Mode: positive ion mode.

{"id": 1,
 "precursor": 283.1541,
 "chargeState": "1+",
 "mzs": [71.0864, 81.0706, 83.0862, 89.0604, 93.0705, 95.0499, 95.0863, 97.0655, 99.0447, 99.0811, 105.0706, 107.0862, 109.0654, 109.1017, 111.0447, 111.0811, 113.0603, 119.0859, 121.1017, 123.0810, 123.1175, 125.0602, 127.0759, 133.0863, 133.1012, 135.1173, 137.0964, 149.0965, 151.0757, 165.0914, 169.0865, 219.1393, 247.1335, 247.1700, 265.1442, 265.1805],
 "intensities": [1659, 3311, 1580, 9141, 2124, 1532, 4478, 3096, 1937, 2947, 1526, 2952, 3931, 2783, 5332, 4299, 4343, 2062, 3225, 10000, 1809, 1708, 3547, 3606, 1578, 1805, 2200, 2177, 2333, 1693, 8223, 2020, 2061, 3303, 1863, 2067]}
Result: Ion formula C15H23O5+; adduct and structure open. Retention time: 13.2 min.
Fragment ions: 265.1442: C15H21O4+ (loss of H2O); 247.1335: C15H19O3+ (loss of 2 H2O); 219.1393: C14H19O2+ (loss of CH2O2 + H2O); 169.0865: C9H13O3+ (loss of C6H10O2); 165.0914: C10H13O2+ (loss of C5H10O3); 151.0757: C9H11O2+ (loss of C6H12O3); 149.0965: C10H13O+ (loss of C5H10O4); 137.0964: C9H13O+ (loss of C6H10O4); 135.1173: C10H15+ (loss of C5H8O5); 133.1012: C10H13+ (loss of C5H10O5); 133.0863: C6H13O3+ (loss of C9H10O2); 127.0759: C7H11O2+ (loss of C8H12O3); 125.0602: C7H9O2+ (loss of C8H14O3); 123.1175: C9H15+ (loss of C6H8O5); 123.0810: C8H11O+ (loss of C7H12O4); 121.1017: C9H13+ (loss of C6H10O5); 119.0859: C9H11+ (loss of C6H12O5); 113.0603: C6H9O2+ (loss of C9H14O3); 111.0811: C7H11O+ (loss of C8H12O4); 111.0447: C6H7O2+ (loss of C9H16O3); 109.1017: C8H13+ (loss of C7H10O5); 109.0654: C7H9O+ (loss of C8H14O4); 107.0862: C8H11+ (loss of C7H12O5); 105.0706: C8H9+ (loss of C7H14O5); 99.0811: C6H11O+ (loss of C9H12O4); 99.0447: C5H7O2+ (loss of C10H16O3); 97.0655: C6H9O+ (loss of C9H14O4); 95.0863: C7H11+ (loss of C8H12O5); 95.0499: C6H7O+ (loss of C9H16O4); 93.0705: C7H9+ (loss of C8H14O5); 89.0604: C4H9O2+ (loss of C11H14O3); 83.0862: C6H11+; 81.0706: C6H9+; 71.0864: C5H11+

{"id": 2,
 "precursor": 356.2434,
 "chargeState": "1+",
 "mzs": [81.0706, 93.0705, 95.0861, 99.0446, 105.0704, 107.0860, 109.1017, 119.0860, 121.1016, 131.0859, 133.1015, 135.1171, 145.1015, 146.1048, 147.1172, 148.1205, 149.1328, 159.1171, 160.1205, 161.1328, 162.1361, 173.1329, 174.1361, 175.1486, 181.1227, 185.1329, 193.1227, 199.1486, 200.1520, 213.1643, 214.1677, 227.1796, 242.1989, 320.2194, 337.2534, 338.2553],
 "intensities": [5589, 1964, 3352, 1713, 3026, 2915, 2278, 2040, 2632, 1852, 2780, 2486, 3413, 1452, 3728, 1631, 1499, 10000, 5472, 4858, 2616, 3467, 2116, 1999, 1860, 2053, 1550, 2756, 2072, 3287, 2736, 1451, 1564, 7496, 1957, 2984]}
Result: Ion formula C19H34NO5+; adduct and structure open. Retention time: 13.3 min.
Fragment ions: 227.1796: C17H23+ (loss of C2H11NO5); 213.1643: C16H21+ (loss of C3H13NO5); 193.1227: C12H17O2+ (loss of C7H17NO3); 185.1329: C14H17+ (loss of C5H17NO5); 181.1227: C11H17O2+ (loss of C8H17NO3); 175.1486: C13H19+ (loss of C6H15NO5); 173.1329: C13H17+ (loss of C6H17NO5); 161.1328: C12H17+ (loss of C7H17NO5); 159.1171: C12H15+ (loss of C7H19NO5); 149.1328: C11H17+; 147.1172: C11H15+; 145.1015: C11H13+; 135.1171: C10H15+; 133.1015: C10H13+; 131.0859: C10H11+; 121.1016: C9H13+; 119.0860: C9H11+; 109.1017: C8H13+; 107.0860: C8H11+; 105.0704: C8H9+; 99.0446: C5H7O2+; 95.0861: C7H11+; 93.0705: C7H9+; 81.0706: C6H9+

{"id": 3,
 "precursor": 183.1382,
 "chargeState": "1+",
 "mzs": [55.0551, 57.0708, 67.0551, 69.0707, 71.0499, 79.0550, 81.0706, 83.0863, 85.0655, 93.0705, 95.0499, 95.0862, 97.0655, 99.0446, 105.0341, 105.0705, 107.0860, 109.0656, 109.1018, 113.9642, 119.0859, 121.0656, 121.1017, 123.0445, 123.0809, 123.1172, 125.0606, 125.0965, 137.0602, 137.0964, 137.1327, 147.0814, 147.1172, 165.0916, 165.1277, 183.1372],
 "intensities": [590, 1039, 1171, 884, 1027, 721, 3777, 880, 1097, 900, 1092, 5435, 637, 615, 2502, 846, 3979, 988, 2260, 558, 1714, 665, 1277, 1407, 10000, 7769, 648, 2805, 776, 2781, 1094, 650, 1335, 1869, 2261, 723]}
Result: Likely formula C11H18O2 ([M+H]+, ion C11H19O2+). Retention time: 13.3 min.
Fragment ions: 183.1372: precursor; 165.1277: C11H17O+ (loss of H2O); 147.1172: C11H15+ (loss of 2 H2O); 137.1327: C10H17+ (loss of CH2O2); 137.0964: C9H13O+ (loss of C2H6O); 125.0965: C8H13O+ (loss of C3H6O); 125.0606: C7H9O2+ (loss of C4H10); 123.1172: C9H15+ (loss of C2H4O2); 123.0809: C8H11O+ (loss of C3H8O); 121.1017: C9H13+ (loss of C2H6O2); 121.0656: C8H9O+ (loss of C3H10O); 119.0859: C9H11+ (loss of C2H8O2); 109.1018: C8H13+ (loss of C3H6O2); 109.0656: C7H9O+ (loss of C4H10O); 107.0860: C8H11+ (loss of C3H8O2); 105.0705: C8H9+ (loss of C3H10O2); 99.0446: C5H7O2+ (loss of C6H12); 97.0655: C6H9O+ (loss of C5H10O); 95.0862: C7H11+ (loss of C4H8O2); 95.0499: C6H7O+ (loss of C5H12O); 93.0705: C7H9+ (loss of C4H10O2); 85.0655: C5H9O+ (loss of C6H10O); 83.0863: C6H11+ (loss of C5H8O2); 81.0706: C6H9+ (loss of C5H10O2); 79.0550: C6H7+ (loss of C5H12O2); 71.0499: C4H7O+ (loss of C7H12O); 69.0707: C5H9+ (loss of C6H10O2); 67.0551: C5H7+ (loss of C6H12O2); 57.0708: C4H9+ (loss of C7H10O2); 55.0551: C4H7+ (loss of C7H12O2)

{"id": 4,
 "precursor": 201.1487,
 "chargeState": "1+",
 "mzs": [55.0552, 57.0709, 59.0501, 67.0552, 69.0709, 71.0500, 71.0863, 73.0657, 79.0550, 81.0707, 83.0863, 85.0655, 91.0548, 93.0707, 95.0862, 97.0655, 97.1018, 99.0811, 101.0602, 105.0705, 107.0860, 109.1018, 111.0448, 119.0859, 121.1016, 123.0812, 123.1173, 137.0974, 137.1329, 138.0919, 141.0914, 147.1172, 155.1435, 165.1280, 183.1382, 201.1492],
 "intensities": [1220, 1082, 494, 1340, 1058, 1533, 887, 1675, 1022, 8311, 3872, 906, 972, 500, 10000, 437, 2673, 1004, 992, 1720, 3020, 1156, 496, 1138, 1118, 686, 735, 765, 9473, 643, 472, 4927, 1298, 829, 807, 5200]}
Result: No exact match. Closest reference: Brassylic acid, O=C(O)CCCCCCCCCCCC(=O)O ([M+H-H2O]+ 227.1642), shifted by -26.0157 (-C2H2). (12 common, 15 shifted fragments) Ion formula C11H21O3+. Treat the relationship as a lead only. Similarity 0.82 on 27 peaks. Retention time: 13.3 min.
Fragment ions: 201.1492: precursor; 183.1382: C11H19O2+ (loss of H2O); 165.1280: C11H17O+ (loss of 2 H2O); 155.1435: C10H19O+ (loss of CH2O2); 147.1172: C11H15+ (loss of 3 H2O); 137.1329: C10H17+ (loss of CH2O2 + H2O); 123.1173: C9H15+ (loss of C2H6O3); 121.1016: C9H13+ (loss of C2H8O3); 119.0859: C9H11+ (loss of C2H10O3); 109.1018: C8H13+ (loss of C3H8O3); 107.0860: C8H11+ (loss of C3H10O3); 105.0705: C8H9+ (loss of C3H12O3); 101.0602: C5H9O2+ (loss of C6H12O); 99.0811: C6H11O+ (loss of C5H10O2); 97.1018: C7H13+ (loss of C4H8O3); 97.0655: C6H9O+ (loss of C5H12O2); 95.0862: C7H11+ (loss of C4H10O3); 93.0707: C7H9+ (loss of C4H12O3); 91.0548: C7H7+ (loss of C4H14O3); 85.0655: C5H9O+ (loss of C6H12O2); 83.0863: C6H11+ (loss of C5H10O3); 81.0707: C6H9+ (loss of C5H12O3); 79.0550: C6H7+ (loss of C5H14O3); 73.0657: C4H9O+ (loss of C7H12O2); 71.0863: C5H11+ (loss of C6H10O3); 71.0500: C4H7O+ (loss of C7H14O2); 69.0709: C5H9+ (loss of C6H12O3); 67.0552: C5H7+ (loss of C6H14O3); 59.0501: C3H7O+ (loss of C8H14O2); 57.0709: C4H9+ (loss of C7H12O3); 55.0552: C4H7+ (loss of C7H14O3)

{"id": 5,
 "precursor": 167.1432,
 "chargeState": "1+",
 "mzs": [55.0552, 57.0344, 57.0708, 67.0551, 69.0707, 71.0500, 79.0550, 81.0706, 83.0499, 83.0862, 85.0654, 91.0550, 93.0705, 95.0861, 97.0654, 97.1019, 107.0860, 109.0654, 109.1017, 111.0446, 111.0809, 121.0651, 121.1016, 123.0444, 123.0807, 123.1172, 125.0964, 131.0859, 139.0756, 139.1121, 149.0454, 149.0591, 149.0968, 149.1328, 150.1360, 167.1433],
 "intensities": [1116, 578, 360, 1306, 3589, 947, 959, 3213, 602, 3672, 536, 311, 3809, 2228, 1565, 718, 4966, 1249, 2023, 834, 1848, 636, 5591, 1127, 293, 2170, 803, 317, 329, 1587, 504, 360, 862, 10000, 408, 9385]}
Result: Ion formula C11H19O+; adduct and structure open. Retention time: 13.3 min.
Fragment ions: 167.1433: precursor; 149.1328: C11H17+ (loss of H2O); 139.1121: C9H15O+ (loss of C2H4); 125.0964: C8H13O+ (loss of C3H6); 123.1172: C9H15+ (loss of C2H4O); 121.1016: C9H13+ (loss of C2H6O); 111.0809: C7H11O+ (loss of C4H8); 109.1017: C8H13+ (loss of C3H6O); 109.0654: C7H9O+ (loss of C4H10); 107.0860: C8H11+ (loss of C3H8O); 97.1019: C7H13+ (loss of C4H6O); 97.0654: C6H9O+ (loss of C5H10); 95.0861: C7H11+ (loss of C4H8O); 93.0705: C7H9+ (loss of C4H10O); 85.0654: C5H9O+ (loss of C6H10); 83.0862: C6H11+ (loss of C5H8O); 83.0499: C5H7O+ (loss of C6H12); 81.0706: C6H9+ (loss of C5H10O); 79.0550: C6H7+ (loss of C5H12O); 71.0500: C4H7O+ (loss of C7H12); 69.0707: C5H9+ (loss of C6H10O); 67.0551: C5H7+ (loss of C6H12O); 57.0344: C3H5O+ (loss of C8H14); 55.0552: C4H7+ (loss of C7H12O)

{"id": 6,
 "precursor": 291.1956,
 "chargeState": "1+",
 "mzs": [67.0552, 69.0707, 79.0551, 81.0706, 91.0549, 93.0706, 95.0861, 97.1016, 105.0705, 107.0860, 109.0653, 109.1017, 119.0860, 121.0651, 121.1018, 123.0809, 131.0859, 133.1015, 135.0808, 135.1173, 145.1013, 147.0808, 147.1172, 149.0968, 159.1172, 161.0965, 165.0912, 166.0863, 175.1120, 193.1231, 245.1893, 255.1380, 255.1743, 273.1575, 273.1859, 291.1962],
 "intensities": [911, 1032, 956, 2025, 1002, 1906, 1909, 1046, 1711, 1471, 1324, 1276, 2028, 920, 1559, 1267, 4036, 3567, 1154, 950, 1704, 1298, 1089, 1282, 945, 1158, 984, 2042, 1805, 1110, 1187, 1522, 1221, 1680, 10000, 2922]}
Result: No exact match. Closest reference: FA 18:2;O3 ([M+H-2H2O]+ 293.2111), shifted by -2.0157 (-H2). 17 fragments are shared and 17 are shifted. That gives C18H27O3+. Treat the relationship as a lead only. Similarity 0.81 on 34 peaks. Retention time: 13.3 min.
Fragment ions: 291.1962: precursor; 273.1859: C18H25O2+ (loss of H2O); 161.0965: C11H13O+ (loss of C7H14O2); 159.1172: C12H15+ (loss of C6H12O3); 149.0968: C10H13O+ (loss of C8H14O2); 147.1172: C11H15+ (loss of C7H12O3); 147.0808: C10H11O+ (loss of C8H16O2); 145.1013: C11H13+ (loss of C7H14O3); 135.1173: C10H15+ (loss of C8H12O3); 135.0808: C9H11O+ (loss of C9H16O2); 133.1015: C10H13+ (loss of C8H14O3); 131.0859: C10H11+ (loss of C8H16O3); 123.0809: C8H11O+ (loss of C10H16O2); 121.1018: C9H13+ (loss of C9H14O3); 121.0651: C8H9O+ (loss of C10H18O2); 119.0860: C9H11+ (loss of C9H16O3); 109.1017: C8H13+ (loss of C10H14O3); 109.0653: C7H9O+ (loss of C11H18O2); 107.0860: C8H11+ (loss of C10H16O3); 105.0705: C8H9+ (loss of C10H18O3); 97.1016: C7H13+ (loss of C11H14O3); 95.0861: C7H11+ (loss of C11H16O3); 93.0706: C7H9+ (loss of C11H18O3); 91.0549: C7H7+; 81.0706: C6H9+; 79.0551: C6H7+; 69.0707: C5H9+; 67.0552: C5H7+

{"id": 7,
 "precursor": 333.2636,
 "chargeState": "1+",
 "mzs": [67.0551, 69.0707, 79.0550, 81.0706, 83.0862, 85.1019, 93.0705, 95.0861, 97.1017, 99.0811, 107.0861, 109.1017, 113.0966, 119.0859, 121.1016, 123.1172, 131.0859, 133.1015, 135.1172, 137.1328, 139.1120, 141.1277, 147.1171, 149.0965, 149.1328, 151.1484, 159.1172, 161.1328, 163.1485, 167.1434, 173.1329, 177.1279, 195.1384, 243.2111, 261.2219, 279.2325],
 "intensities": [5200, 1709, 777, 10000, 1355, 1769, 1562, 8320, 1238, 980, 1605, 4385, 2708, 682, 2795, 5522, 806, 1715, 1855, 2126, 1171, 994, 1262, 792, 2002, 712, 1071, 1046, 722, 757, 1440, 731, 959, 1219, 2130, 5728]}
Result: Likely formula C18H36O5 ([M+H]+, ion C18H37O5+). Class: Fatty Acyls. Retention time: 13.3 min.
Candidates for C18H36O5 [M+H]+, with the chance of each: CCCCCC(O)C(O)CC(O)CCCCCCCCC(=O)O (in silico) (5%); 9,10,13-trihydroxystearic acid, CCCCCC(O)CCC(O)C(O)CCCCCCCC(=O)O (4%); 9,12,13-trihydroxyoctadecanoic acid, CCCCCC(O)C(O)CCC(O)CCCCCCCC(=O)O (in silico) (3%); something else (88%)
Fragment ions: 279.2325: C18H31O2+ (loss of 3 H2O); 261.2219: C18H29O+ (loss of H8O4); 243.2111: C18H27+ (loss of H10O5); 177.1279: C12H17O+ (loss of C6H20O4); 173.1329: C13H17+ (loss of C5H20O5); 167.1434: C11H19O+ (loss of C7H18O4); 163.1485: C12H19+ (loss of C6H18O5); 161.1328: C12H17+ (loss of C6H20O5); 159.1172: C12H15+ (loss of C6H22O5); 151.1484: C11H19+ (loss of C7H18O5); 149.1328: C11H17+ (loss of C7H20O5); 149.0965: C10H13O+ (loss of C8H24O4); 147.1171: C11H15+ (loss of C7H22O5); 141.1277: C9H17O+ (loss of C9H20O4); 139.1120: C9H15O+ (loss of C9H22O4); 137.1328: C10H17+ (loss of C8H20O5); 135.1172: C10H15+ (loss of C8H22O5); 133.1015: C10H13+; 131.0859: C10H11+; 123.1172: C9H15+; 121.1016: C9H13+; 119.0859: C9H11+; 113.0966: C7H13O+; 109.1017: C8H13+; 107.0861: C8H11+; 99.0811: C6H11O+; 97.1017: C7H13+; 95.0861: C7H11+; 93.0705: C7H9+; 85.1019: C6H13+; 83.0862: C6H11+; 81.0706: C6H9+; 79.0550: C6H7+; 69.0707: C5H9+; 67.0551: C5H7+

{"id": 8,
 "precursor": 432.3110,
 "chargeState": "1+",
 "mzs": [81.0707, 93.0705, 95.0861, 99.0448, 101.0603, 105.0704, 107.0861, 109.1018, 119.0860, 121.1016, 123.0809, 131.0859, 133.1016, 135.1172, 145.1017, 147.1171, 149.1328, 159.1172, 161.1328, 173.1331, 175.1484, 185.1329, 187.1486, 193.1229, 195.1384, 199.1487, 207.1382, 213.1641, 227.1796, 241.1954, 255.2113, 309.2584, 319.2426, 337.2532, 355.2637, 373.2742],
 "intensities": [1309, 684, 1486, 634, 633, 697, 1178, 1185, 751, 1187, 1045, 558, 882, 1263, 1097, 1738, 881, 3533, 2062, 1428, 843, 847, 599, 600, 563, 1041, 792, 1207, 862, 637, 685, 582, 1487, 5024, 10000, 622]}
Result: Ion formula C26H42NO4+; adduct and structure open. Class: Steroids and steroid derivatives. Retention time: 13.3 min.
Fragment ions: 373.2742: C24H37O3+ (loss of C2H5NO); 355.2637: C24H35O2+ (loss of C2H7NO2); 337.2532: C24H33O+ (loss of C2H9NO3); 319.2426: C24H31+ (loss of C2H11NO4); 309.2584: C23H33+ (loss of C3H9NO4); 255.2113: C19H27+ (loss of C7H15NO4); 241.1954: C18H25+ (loss of C8H17NO4); 227.1796: C17H23+; 213.1641: C16H21+; 207.1382: C13H19O2+; 199.1487: C15H19+; 195.1384: C12H19O2+; 193.1229: C12H17O2+; 187.1486: C14H19+; 185.1329: C14H17+; 175.1484: C13H19+; 173.1331: C13H17+; 161.1328: C12H17+; 159.1172: C12H15+; 149.1328: C11H17+; 147.1171: C11H15+; 145.1017: C11H13+; 135.1172: C10H15+; 133.1016: C10H13+; 131.0859: C10H11+; 123.0809: C8H11O+; 121.1016: C9H13+; 119.0860: C9H11+; 109.1018: C8H13+; 107.0861: C8H11+; 105.0704: C8H9+; 101.0603: C5H9O2+; 99.0448: C5H7O2+; 95.0861: C7H11+; 93.0705: C7H9+; 81.0707: C6H9+

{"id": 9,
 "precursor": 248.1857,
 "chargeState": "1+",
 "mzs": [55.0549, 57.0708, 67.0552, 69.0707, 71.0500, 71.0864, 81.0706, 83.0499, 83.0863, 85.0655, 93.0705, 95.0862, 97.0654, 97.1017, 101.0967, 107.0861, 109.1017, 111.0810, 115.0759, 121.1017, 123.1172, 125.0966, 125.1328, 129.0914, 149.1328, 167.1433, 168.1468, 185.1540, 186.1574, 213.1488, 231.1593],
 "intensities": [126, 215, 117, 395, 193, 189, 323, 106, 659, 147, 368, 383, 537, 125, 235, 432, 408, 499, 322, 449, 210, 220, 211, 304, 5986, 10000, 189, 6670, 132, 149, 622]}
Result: Likely formula C12H22O4 ([M+NH4]+, ion C12H26NO4+). Retention time: 13.3 min.
Fragment ions: 231.1593: C12H23O4+ (loss of NH3); 185.1540: C11H21O2+ (loss of CH5NO2); 167.1433: C11H19O+ (loss of CH7NO3); 149.1328: C11H17+ (loss of CH9NO4); 121.1017: C9H13+ (loss of C3H13NO4); 111.0810: C7H11O+ (loss of C5H15NO3); 109.1017: C8H13+ (loss of C4H13NO4); 107.0861: C8H11+ (loss of C4H15NO4); 97.0654: C6H9O+ (loss of C6H17NO3); 83.0863: C6H11+ (loss of C6H15NO4)

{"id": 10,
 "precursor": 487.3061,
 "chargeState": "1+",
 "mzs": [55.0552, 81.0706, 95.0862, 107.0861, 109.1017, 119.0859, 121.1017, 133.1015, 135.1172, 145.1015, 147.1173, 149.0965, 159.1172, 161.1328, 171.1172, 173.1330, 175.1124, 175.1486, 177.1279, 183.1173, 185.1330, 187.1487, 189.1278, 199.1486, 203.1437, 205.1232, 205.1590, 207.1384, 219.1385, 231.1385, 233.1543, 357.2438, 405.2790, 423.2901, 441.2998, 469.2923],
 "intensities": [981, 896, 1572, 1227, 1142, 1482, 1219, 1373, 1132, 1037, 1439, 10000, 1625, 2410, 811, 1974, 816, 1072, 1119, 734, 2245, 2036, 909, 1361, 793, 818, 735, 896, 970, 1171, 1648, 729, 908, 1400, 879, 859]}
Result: Ion formula C29H43O6+; adduct and structure open. Retention time: 13.3 min.
Fragment ions: 423.2901: C28H39O3+ (loss of CH2O2 + H2O); 405.2790: C28H37O2+ (loss of CH6O4); 357.2438: C23H33O3+ (loss of C6H10O3); 233.1543: C15H21O2+; 231.1385: C15H19O2+; 219.1385: C14H19O2+; 207.1384: C13H19O2+; 205.1590: C14H21O+; 205.1232: C13H17O2+; 203.1437: C14H19O+; 199.1486: C15H19+; 189.1278: C13H17O+; 187.1487: C14H19+; 185.1330: C14H17+; 183.1173: C14H15+; 177.1279: C12H17O+; 175.1486: C13H19+; 175.1124: C12H15O+; 173.1330: C13H17+; 171.1172: C13H15+; 161.1328: C12H17+; 159.1172: C12H15+; 149.0965: C10H13O+; 147.1173: C11H15+; 145.1015: C11H13+; 135.1172: C10H15+; 133.1015: C10H13+; 121.1017: C9H13+; 119.0859: C9H11+; 109.1017: C8H13+; 107.0861: C8H11+; 95.0862: C7H11+; 81.0706: C6H9+; 55.0552: C4H7+

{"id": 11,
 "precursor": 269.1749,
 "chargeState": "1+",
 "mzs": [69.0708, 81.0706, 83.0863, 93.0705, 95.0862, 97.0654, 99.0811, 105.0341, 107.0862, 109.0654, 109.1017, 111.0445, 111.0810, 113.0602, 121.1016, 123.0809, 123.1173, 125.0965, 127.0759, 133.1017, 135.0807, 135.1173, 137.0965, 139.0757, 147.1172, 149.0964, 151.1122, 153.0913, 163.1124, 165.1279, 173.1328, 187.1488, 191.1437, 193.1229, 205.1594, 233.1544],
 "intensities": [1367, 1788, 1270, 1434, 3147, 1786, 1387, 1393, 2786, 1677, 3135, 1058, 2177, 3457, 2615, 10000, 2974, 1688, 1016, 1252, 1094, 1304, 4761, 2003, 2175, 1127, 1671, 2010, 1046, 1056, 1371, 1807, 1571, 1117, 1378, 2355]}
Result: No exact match. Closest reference: Dihydroartemisinin, CC1CCC2C(C)C(O)OC3OC4(C)CCC1C32OO4 ([M+H-H2O]+ 267.1591), shifted by +2.0157 (+H2). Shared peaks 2, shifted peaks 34. Ion formula C15H25O4+. Treat the relationship as a lead only. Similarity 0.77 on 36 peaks. Retention time: 13.3 min.
Fragment ions: 233.1544: C15H21O2+ (loss of 2 H2O); 205.1594: C14H21O+ (loss of CH2O2 + H2O); 193.1229: C12H17O2+ (loss of C3H8O2); 191.1437: C13H19O+ (loss of C2H6O3); 187.1488: C14H19+ (loss of CH6O4); 173.1328: C13H17+ (loss of C2H8O4); 165.1279: C11H17O+ (loss of C4H8O3); 163.1124: C11H15O+ (loss of C4H10O3); 153.0913: C9H13O2+ (loss of C6H12O2); 151.1122: C10H15O+ (loss of C5H10O3); 149.0964: C10H13O+ (loss of C5H12O3); 147.1172: C11H15+ (loss of C4H10O4); 137.0965: C9H13O+ (loss of C6H12O3); 135.1173: C10H15+ (loss of C5H10O4); 135.0807: C9H11O+ (loss of C6H14O3); 133.1017: C10H13+ (loss of C5H12O4); 125.0965: C8H13O+ (loss of C7H12O3); 123.1173: C9H15+ (loss of C6H10O4); 123.0809: C8H11O+ (loss of C7H14O3); 121.1016: C9H13+ (loss of C6H12O4); 111.0810: C7H11O+ (loss of C8H14O3); 109.1017: C8H13+ (loss of C7H12O4); 109.0654: C7H9O+ (loss of C8H16O3); 107.0862: C8H11+ (loss of C7H14O4); 99.0811: C6H11O+ (loss of C9H14O3); 97.0654: C6H9O+ (loss of C9H16O3); 95.0862: C7H11+ (loss of C8H14O4); 93.0705: C7H9+ (loss of C8H16O4); 83.0863: C6H11+ (loss of C9H14O4); 81.0706: C6H9+ (loss of C9H16O4); 69.0708: C5H9+

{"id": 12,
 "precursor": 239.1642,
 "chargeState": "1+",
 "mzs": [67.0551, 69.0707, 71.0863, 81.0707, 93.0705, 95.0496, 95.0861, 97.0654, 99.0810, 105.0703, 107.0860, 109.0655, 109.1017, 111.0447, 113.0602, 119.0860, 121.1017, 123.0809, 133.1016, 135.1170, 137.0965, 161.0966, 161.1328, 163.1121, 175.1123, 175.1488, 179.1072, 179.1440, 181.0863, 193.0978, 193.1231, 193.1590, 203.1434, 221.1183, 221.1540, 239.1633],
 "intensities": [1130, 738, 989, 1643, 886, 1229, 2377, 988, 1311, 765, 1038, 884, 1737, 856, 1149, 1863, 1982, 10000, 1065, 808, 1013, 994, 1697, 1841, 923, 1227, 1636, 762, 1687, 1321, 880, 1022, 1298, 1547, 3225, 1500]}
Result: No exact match. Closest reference: Walleminone, C=C1CC(O)C(O)C(C)C(=O)CC2C1CC2(C)C ([M+H]+ 253.1798), shifted by -14.0157 (-CH2). (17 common, 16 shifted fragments) So [M+H]+ of C14H22O3. Treat the relationship as a lead only. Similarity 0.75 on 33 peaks. Retention time: 13.3 min.
Fragment ions: 239.1633: precursor; 221.1540: C14H21O2+ (loss of H2O); 203.1434: C14H19O+ (loss of 2 H2O); 193.1590: C13H21O+ (loss of CH2O2); 179.1440: C12H19O+ (loss of C2H4O2); 179.1072: C11H15O2+ (loss of C3H8O); 175.1488: C13H19+ (loss of CH2O2 + H2O); 175.1123: C12H15O+ (loss of C2H8O2); 163.1121: C11H15O+ (loss of C3H8O2); 161.1328: C12H17+ (loss of C2H6O3); 161.0966: C11H13O+ (loss of C3H10O2); 137.0965: C9H13O+ (loss of C5H10O2); 135.1170: C10H15+ (loss of C4H8O3); 133.1016: C10H13+ (loss of C4H10O3); 123.0809: C8H11O+ (loss of C6H12O2); 121.1017: C9H13+ (loss of C5H10O3); 119.0860: C9H11+ (loss of C5H12O3); 111.0447: C6H7O2+ (loss of C8H16O); 109.1017: C8H13+ (loss of C6H10O3); 109.0655: C7H9O+ (loss of C7H14O2); 107.0860: C8H11+ (loss of C6H12O3); 105.0703: C8H9+ (loss of C6H14O3); 97.0654: C6H9O+ (loss of C8H14O2); 95.0861: C7H11+ (loss of C7H12O3); 95.0496: C6H7O+ (loss of C8H16O2); 93.0705: C7H9+ (loss of C7H14O3); 81.0707: C6H9+ (loss of C8H14O3); 69.0707: C5H9+ (loss of C9H14O3); 67.0551: C5H7+ (loss of C9H16O3)

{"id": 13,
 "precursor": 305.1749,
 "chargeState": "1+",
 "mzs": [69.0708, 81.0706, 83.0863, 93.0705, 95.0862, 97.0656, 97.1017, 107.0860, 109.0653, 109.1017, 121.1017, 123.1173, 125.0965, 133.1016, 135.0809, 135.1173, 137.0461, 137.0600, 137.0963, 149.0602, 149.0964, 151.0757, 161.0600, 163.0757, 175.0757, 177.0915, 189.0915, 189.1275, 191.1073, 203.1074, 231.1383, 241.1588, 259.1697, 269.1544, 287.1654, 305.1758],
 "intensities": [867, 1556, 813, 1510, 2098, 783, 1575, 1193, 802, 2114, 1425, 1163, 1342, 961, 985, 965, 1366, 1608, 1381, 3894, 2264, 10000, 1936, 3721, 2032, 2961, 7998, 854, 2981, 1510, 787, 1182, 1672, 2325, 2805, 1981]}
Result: Ion formula C18H25O4+; adduct and structure open. Retention time: 13.3 min.
Fragment ions: 305.1758: precursor; 287.1654: C18H23O3+ (loss of H2O); 269.1544: C18H21O2+ (loss of 2 H2O); 259.1697: C17H23O2+ (loss of CH2O2); 241.1588: C17H21O+ (loss of CH2O2 + H2O); 231.1383: C15H19O2+ (loss of C3H6O2); 203.1074: C13H15O2+ (loss of C5H10O2); 191.1073: C12H15O2+ (loss of C6H10O2); 189.1275: C13H17O+ (loss of C5H8O3); 189.0915: C12H13O2+ (loss of C6H12O2); 177.0915: C11H13O2+ (loss of C7H12O2); 175.0757: C11H11O2+ (loss of C7H14O2); 163.0757: C10H11O2+ (loss of C8H14O2); 161.0600: C10H9O2+ (loss of C8H16O2); 151.0757: C9H11O2+ (loss of C9H14O2); 149.0964: C10H13O+ (loss of C8H12O3); 149.0602: C9H9O2+ (loss of C9H16O2); 137.0963: C9H13O+ (loss of C9H12O3); 137.0600: C8H9O2+ (loss of C10H16O2); 135.1173: C10H15+ (loss of C8H10O4); 135.0809: C9H11O+ (loss of C9H14O3); 133.1016: C10H13+ (loss of C8H12O4); 125.0965: C8H13O+ (loss of C10H12O3); 123.1173: C9H15+ (loss of C9H10O4); 121.1017: C9H13+ (loss of C9H12O4); 109.1017: C8H13+ (loss of C10H12O4); 109.0653: C7H9O+ (loss of C11H16O3); 107.0860: C8H11+ (loss of C10H14O4); 97.1017: C7H13+; 97.0656: C6H9O+; 95.0862: C7H11+; 93.0705: C7H9+; 83.0863: C6H11+; 81.0706: C6H9+; 69.0708: C5H9+

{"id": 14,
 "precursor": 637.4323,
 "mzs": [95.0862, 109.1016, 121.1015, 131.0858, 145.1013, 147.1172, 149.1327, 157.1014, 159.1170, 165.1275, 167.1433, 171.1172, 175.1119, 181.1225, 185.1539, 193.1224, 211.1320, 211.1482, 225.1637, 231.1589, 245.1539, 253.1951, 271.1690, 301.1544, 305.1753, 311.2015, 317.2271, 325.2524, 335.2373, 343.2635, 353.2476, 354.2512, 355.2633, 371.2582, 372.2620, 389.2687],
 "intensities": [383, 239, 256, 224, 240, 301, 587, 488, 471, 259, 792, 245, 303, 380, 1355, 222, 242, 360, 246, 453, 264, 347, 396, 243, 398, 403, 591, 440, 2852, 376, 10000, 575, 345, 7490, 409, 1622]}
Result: No confident match or formula. Retention time: 13.3 min.

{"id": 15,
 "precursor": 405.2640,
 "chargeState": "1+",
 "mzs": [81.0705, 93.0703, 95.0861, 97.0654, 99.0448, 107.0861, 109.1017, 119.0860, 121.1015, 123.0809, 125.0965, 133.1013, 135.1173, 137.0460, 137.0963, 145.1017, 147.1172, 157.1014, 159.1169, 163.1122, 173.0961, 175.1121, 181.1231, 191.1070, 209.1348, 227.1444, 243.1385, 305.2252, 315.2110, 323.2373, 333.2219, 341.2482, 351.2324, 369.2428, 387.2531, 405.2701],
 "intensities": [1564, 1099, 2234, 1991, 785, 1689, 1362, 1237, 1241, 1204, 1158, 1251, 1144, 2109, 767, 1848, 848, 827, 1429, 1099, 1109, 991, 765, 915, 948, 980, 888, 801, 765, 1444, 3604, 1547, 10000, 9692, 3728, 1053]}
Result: Likely formula C24H36O5 ([M+H]+, ion C24H37O5+). Class: Steroids and steroid derivatives. Retention time: 13.4 min.
Candidates for C24H36O5 [M+H]+, with the chance of each: 12alpha-hydroxy-3,7-diketocholanic acid, CC(CCC(=O)O)C1CCC2C3C(=O)CC4CC(=O)CCC4(C)C3CC(O)C12C (15%); 3alpha,12alpha-Dihydroxy-6-oxo-5beta-chol-7-en-24-oic Acid, CC(CCC(=O)O)C1CCC2C3=CC(=O)C4CC(O)CCC4(C)C3CC(O)C21C (9%); 6,7-diketolithocholic acid, CC(CCC(=O)O)C1CCC2C3C(=O)C(=O)C4CC(O)CCC4(C)C3CCC12C (4%); 3alpha-Hydroxy-1,7-dioxo-5beta-cholan-24-oic Acid, CC(CCC(=O)O)C1CCC2C3C(=O)CC4CC(O)CC(=O)C4(C)C3CCC12C (4%); 2beta,3beta-Dihydroxy-6-oxo-5alpha-chol-7-en-24-oic acid, CC(CCC(=O)O)C1CCC2C3=CC(=O)C4CC(O)C(O)CC4(C)C3CCC21C (3%); something else (65%)
Fragment ions: 405.2701: precursor; 387.2531: C24H35O4+ (loss of H2O); 369.2428: C24H33O3+ (loss of 2 H2O); 351.2324: C24H31O2+ (loss of 3 H2O); 341.2482: C23H33O2+ (loss of CH2O2 + H2O); 333.2219: C24H29O+ (loss of H8O4); 323.2373: C23H31O+ (loss of CH6O4); 315.2110: C24H27+ (loss of H10O5); 243.1385: C16H19O2+ (loss of C8H18O3); 227.1444: C16H19O+ (loss of C8H18O4); 191.1070: C12H15O2+; 181.1231: C11H17O2+; 175.1121: C12H15O+; 173.0961: C12H13O+; 163.1122: C11H15O+; 159.1169: C12H15+; 157.1014: C12H13+; 147.1172: C11H15+; 145.1017: C11H13+; 137.0963: C9H13O+; 137.0460: C4H9O5+; 135.1173: C10H15+; 133.1013: C10H13+; 125.0965: C8H13O+; 123.0809: C8H11O+; 121.1015: C9H13+; 119.0860: C9H11+; 109.1017: C8H13+; 107.0861: C8H11+; 99.0448: C5H7O2+; 97.0654: C6H9O+; 95.0861: C7H11+; 93.0703: C7H9+; 81.0705: C6H9+

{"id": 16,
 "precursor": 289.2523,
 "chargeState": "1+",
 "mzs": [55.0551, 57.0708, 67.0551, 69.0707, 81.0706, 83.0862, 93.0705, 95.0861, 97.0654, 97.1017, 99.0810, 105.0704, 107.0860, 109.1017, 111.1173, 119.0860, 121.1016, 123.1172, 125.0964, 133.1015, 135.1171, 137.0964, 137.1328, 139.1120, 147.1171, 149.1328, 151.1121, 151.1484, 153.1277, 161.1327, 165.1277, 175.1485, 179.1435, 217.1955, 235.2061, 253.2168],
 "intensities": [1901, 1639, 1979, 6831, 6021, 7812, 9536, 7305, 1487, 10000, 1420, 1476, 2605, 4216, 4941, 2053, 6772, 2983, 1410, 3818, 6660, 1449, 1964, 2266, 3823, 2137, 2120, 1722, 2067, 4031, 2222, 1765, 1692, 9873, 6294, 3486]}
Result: Ion formula C20H33O+; adduct and structure open. Retention time: 13.4 min.
Fragment ions: 235.2061: C16H27O+ (loss of C4H6); 217.1955: C16H25+ (loss of C4H8O); 179.1435: C12H19O+ (loss of C8H14); 175.1485: C13H19+ (loss of C7H14O); 165.1277: C11H17O+ (loss of C9H16); 161.1327: C12H17+ (loss of C8H16O); 153.1277: C10H17O+ (loss of C10H16); 151.1484: C11H19+ (loss of C9H14O); 151.1121: C10H15O+ (loss of C10H18); 149.1328: C11H17+ (loss of C9H16O); 147.1171: C11H15+ (loss of C9H18O); 139.1120: C9H15O+ (loss of C11H18); 137.1328: C10H17+ (loss of C10H16O); 137.0964: C9H13O+ (loss of C11H20); 135.1171: C10H15+ (loss of C10H18O); 133.1015: C10H13+ (loss of C10H20O); 125.0964: C8H13O+ (loss of C12H20); 123.1172: C9H15+ (loss of C11H18O); 121.1016: C9H13+ (loss of C11H20O); 119.0860: C9H11+ (loss of C11H22O); 111.1173: C8H15+ (loss of C12H18O); 109.1017: C8H13+ (loss of C12H20O); 107.0860: C8H11+ (loss of C12H22O); 105.0704: C8H9+ (loss of C12H24O); 99.0810: C6H11O+ (loss of C14H22); 97.1017: C7H13+ (loss of C13H20O); 97.0654: C6H9O+ (loss of C14H24); 95.0861: C7H11+ (loss of C13H22O); 93.0705: C7H9+ (loss of C13H24O); 83.0862: C6H11+; 81.0706: C6H9+; 69.0707: C5H9+; 67.0551: C5H7+; 57.0708: C4H9+; 55.0551: C4H7+

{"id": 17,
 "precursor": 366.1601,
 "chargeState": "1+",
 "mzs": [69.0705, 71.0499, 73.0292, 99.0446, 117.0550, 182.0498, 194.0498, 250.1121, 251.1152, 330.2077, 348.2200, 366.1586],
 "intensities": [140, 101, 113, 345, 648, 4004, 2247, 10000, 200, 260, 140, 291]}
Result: Likely formula C16H23N5O3S ([M+H]+, ion C16H24N5O3S+). Retention time: 13.4 min.
Candidates for C16H23N5O3S [M+H]+, with the chance of each: CSc1nc(NCC=C(C)C)c2ncn(C3CC(O)C(CO)O3)c2n1 (in silico) (19%); something else (81%)
Fragment ions: 366.1586: precursor; 250.1121: C11H16N5S+ (loss of C5H8O3); 194.0498: C7H8N5S+ (loss of C9H16O3); 182.0498: C6H8N5S+ (loss of C10H16O3); 117.0550: C5H9O3+

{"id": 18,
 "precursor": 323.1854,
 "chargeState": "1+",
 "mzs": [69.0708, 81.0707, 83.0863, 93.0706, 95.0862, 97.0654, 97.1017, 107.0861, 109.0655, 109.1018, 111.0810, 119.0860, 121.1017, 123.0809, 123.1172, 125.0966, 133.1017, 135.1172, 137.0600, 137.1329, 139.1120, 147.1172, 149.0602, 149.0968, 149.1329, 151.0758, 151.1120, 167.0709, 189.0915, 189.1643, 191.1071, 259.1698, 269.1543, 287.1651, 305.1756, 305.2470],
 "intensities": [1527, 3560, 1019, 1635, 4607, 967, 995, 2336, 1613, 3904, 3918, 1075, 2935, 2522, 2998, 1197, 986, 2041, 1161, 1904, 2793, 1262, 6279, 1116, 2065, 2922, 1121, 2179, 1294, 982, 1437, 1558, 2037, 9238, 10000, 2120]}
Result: Ion formula C18H27O5+; adduct and structure open. Retention time: 13.4 min.
Fragment ions: 305.1756: C18H25O4+ (loss of H2O); 287.1651: C18H23O3+ (loss of 2 H2O); 269.1543: C18H21O2+ (loss of 3 H2O); 259.1698: C17H23O2+ (loss of CH2O2 + H2O); 191.1071: C12H15O2+ (loss of C6H12O3); 189.1643: C14H21+ (loss of C4H6O5); 189.0915: C12H13O2+ (loss of C6H14O3); 167.0709: C9H11O3+ (loss of C9H16O2); 151.1120: C10H15O+ (loss of C8H12O4); 151.0758: C9H11O2+ (loss of C9H16O3); 149.1329: C11H17+ (loss of C7H10O5); 149.0968: C10H13O+ (loss of C8H14O4); 149.0602: C9H9O2+ (loss of C9H18O3); 147.1172: C11H15+ (loss of C7H12O5); 139.1120: C9H15O+ (loss of C9H12O4); 137.1329: C10H17+ (loss of C8H10O5); 137.0600: C8H9O2+ (loss of C10H18O3); 135.1172: C10H15+ (loss of C8H12O5); 133.1017: C10H13+ (loss of C8H14O5); 125.0966: C8H13O+ (loss of C10H14O4); 123.1172: C9H15+; 123.0809: C8H11O+; 121.1017: C9H13+; 119.0860: C9H11+; 111.0810: C7H11O+; 109.1018: C8H13+; 109.0655: C7H9O+; 107.0861: C8H11+; 97.1017: C7H13+; 97.0654: C6H9O+; 95.0862: C7H11+; 93.0706: C7H9+; 83.0863: C6H11+; 81.0707: C6H9+; 69.0708: C5H9+

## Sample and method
Species: Mus musculus
Mass spectrometer: Q-Exactive
Study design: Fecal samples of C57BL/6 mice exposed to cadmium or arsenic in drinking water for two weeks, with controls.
Sample metadata: strain: C57BL/6; material: feces; medium: drinking water; method: nanoLC Q-Exactive positive DDA; time: 2 weeks exposure
Title: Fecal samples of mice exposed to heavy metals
